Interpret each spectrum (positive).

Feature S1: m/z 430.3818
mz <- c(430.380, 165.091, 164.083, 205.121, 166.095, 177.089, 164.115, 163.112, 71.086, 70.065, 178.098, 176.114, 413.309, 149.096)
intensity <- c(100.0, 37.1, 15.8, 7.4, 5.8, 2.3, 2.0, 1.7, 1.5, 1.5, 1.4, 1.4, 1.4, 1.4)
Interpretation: No confident match or formula. RT = 303 s

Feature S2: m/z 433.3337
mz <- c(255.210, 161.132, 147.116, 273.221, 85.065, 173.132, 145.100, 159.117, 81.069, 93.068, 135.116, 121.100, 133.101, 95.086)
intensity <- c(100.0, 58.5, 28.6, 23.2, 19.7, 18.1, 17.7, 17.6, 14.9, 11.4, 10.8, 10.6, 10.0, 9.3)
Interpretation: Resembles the [M+H]+ spectrum of Tigogenin (CC1CCC2(OC1)OC1CC3C4CCC5CC(O)CCC5(C)C4CCC3(C)C1C2C, m/z 417.3363); the precursor differs by +O. So [M+H]+ of C27H44O4. Probably an extra oxygen (hydroxylated or oxidized form); the site is not known. The formula is firmer than the structure. RT = 297 s.
Peak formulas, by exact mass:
  m/z 273.221 C19H29O+
  m/z 255.210 C19H27+
  m/z 173.132 C13H17+
  m/z 161.132 C12H17+
  m/z 159.117 C12H15+
  m/z 147.116 C11H15+
  m/z 145.100 C11H13+
  m/z 135.116 C10H15+
  m/z 133.101 C10H13+
  m/z 121.100 C9H13+
  m/z 85.065 C5H9O+
  m/z 81.069 C6H9+

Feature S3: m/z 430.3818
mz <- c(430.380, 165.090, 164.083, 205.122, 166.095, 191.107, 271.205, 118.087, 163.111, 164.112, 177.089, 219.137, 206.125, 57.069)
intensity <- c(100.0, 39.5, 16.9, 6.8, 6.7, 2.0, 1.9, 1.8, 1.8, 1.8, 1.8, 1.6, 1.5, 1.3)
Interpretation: Not annotated. RT = 273 s

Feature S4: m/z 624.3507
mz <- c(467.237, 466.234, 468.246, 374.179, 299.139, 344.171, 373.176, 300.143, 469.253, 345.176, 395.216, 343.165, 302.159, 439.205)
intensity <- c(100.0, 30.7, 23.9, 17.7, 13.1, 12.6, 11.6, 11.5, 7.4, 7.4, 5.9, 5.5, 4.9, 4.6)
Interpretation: Not annotated. RT = 245 s

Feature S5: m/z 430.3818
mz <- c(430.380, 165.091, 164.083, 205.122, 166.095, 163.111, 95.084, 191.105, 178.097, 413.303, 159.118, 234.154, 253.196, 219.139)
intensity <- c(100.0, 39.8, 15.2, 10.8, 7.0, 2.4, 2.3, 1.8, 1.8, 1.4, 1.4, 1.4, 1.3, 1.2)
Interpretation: No annotation. RT = 305 s

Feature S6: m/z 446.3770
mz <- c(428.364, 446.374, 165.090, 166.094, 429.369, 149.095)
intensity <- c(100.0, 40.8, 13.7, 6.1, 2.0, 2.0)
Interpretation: Best formula C27H47N3O2 as [M+H]+; not identified further. RT = 210 s.
Peak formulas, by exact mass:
  m/z 446.374 precursor
  m/z 428.364 C27H46N3O+ loss of H2O
  m/z 165.090 C10H13O2+

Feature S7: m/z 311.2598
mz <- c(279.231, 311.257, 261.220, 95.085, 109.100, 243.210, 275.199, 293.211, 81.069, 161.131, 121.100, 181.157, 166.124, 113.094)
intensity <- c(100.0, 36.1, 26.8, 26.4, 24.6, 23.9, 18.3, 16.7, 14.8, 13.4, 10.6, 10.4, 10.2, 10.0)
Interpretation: The ion is C19H35O3+. Class: Fatty Acyls. RT = 228 s.
Peak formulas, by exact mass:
  m/z 311.257 precursor
  m/z 279.231 C18H31O2+ loss of CH4O
  m/z 261.220 C18H29O+ loss of CH6O2
  m/z 243.210 C18H27+ loss of CH8O3
  m/z 121.100 C9H13+
  m/z 109.100 C8H13+
  m/z 95.085 C7H11+
  m/z 81.069 C6H9+

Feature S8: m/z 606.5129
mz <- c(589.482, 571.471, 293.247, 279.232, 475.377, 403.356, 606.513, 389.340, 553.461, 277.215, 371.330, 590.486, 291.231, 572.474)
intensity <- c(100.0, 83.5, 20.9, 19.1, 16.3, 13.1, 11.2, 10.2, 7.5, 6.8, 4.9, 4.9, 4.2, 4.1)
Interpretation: Likely formula C37H64O5 ([M+NH4]+, ion C37H68NO5+). RT = 195 s.
Peak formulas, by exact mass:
  m/z 606.513 precursor
  m/z 589.482 C37H65O5+ loss of NH3
  m/z 571.471 C37H63O4+ loss of H2O + NH3
  m/z 553.461 C37H61O3+ loss of 2 H2O + NH3
  m/z 475.377 C30H51O4+
  m/z 403.356 C27H47O2+
  m/z 389.340 C26H45O2+
  m/z 371.330 C26H43O+
  m/z 293.247 C19H33O2+
  m/z 291.231 C19H31O2+
  m/z 279.232 C18H31O2+
  m/z 277.215 C18H29O2+

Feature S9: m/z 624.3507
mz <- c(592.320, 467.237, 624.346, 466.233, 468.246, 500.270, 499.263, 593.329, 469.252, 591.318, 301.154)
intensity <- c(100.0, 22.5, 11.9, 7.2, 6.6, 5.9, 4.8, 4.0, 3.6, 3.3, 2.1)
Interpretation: Unassigned. RT = 242 s

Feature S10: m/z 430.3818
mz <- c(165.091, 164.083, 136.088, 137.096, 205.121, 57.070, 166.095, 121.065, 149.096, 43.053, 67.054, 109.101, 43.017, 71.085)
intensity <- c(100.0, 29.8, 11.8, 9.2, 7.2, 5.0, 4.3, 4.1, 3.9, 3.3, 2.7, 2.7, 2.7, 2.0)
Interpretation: No confident match or formula. RT = 273 s

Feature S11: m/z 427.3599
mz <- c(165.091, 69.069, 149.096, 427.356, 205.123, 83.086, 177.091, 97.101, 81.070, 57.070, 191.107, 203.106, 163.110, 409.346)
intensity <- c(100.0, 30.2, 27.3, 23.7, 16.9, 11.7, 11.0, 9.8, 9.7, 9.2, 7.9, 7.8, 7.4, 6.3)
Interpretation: The ion is C29H47O2+. Class: Prenol lipids. RT = 214 s.
Peak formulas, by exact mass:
  m/z 427.356 precursor
  m/z 409.346 C29H45O+ loss of H2O
  m/z 203.106 C13H15O2+
  m/z 191.107 C12H15O2+
  m/z 177.091 C11H13O2+
  m/z 165.091 C10H13O2+
  m/z 149.096 C10H13O+
  m/z 97.101 C7H13+
  m/z 83.086 C6H11+
  m/z 81.070 C6H9+
  m/z 69.069 C5H9+
  m/z 57.070 C4H9+

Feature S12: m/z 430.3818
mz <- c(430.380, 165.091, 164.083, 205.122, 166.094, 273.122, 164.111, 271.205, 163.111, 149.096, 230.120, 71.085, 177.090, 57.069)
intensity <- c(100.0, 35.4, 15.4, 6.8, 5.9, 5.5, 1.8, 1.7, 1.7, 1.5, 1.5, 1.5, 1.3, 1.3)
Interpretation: Not annotated. RT = 234 s

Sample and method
Sample origin: Mus musculus
Acquired on: Agilent 6545 series quadrupole
Time: day 5
Mouse group: B
Material: feces
Strain: C57BL/6
Project: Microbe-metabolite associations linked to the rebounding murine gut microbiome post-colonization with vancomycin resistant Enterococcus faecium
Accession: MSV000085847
